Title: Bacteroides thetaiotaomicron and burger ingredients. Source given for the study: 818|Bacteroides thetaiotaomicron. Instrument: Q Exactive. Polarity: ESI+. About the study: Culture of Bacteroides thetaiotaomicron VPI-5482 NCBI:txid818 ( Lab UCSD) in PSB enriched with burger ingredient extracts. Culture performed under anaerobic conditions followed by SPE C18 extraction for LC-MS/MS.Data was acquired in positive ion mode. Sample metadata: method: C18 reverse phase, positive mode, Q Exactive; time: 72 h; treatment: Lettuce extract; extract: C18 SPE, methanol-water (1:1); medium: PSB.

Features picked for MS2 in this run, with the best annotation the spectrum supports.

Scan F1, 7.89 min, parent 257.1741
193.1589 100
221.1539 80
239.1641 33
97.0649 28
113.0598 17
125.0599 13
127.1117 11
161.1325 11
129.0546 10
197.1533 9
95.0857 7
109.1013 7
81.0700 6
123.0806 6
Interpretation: Composition C14H25O4+; not identified further. (p = 1.00).
Peak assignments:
  81.0700: C6H9+
  95.0857: C7H11+
  97.0649: C6H9O+
  109.1013: C8H13+
  113.0598: C6H9O2+
  123.0806: C8H11O+
  125.0599: C7H9O2+
  127.1117: C8H15O+
  129.0546: C6H9O3+
  161.1325: C12H17+ loss of C2H8O4
  193.1589: C13H21O+ loss of CH2O2 + H2O
  197.1533: C12H21O2+ loss of C2H4O2
  221.1539: C14H21O2+ loss of 2 H2O
  239.1641: C14H23O3+ loss of H2O

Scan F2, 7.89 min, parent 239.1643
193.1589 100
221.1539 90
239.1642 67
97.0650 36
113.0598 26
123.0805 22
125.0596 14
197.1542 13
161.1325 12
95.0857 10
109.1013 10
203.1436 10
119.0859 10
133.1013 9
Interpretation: Composition C14H23O3+; not identified further. (p = 1.00) May be an in-source fragment of F1.
Peak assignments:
  95.0857: C7H11+
  97.0650: C6H9O+
  109.1013: C8H13+
  113.0598: C6H9O2+
  119.0859: C9H11+
  123.0805: C8H11O+
  125.0596: C7H9O2+
  133.1013: C10H13+
  161.1325: C12H17+ loss of C2H6O3
  193.1589: C13H21O+ loss of CH2O2
  197.1542: C12H21O2+ loss of C2H2O
  203.1436: C14H19O+ loss of 2 H2O
  221.1539: C14H21O2+ loss of H2O
  239.1642: precursor

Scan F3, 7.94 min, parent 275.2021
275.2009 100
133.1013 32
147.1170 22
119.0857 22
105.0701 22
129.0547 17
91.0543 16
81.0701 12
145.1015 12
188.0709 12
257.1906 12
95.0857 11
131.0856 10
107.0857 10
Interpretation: Best ion formula, uncertain: C18H27O2+. (p = 0.80).
Peak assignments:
  81.0701: C6H9+
  91.0543: C7H7+
  95.0857: C7H11+
  105.0701: C8H9+
  107.0857: C8H11+
  119.0857: C9H11+
  131.0856: C10H11+
  133.1013: C10H13+
  145.1015: C11H13+
  147.1170: C11H15+
  257.1906: C18H25O+ loss of H2O
  275.2009: precursor
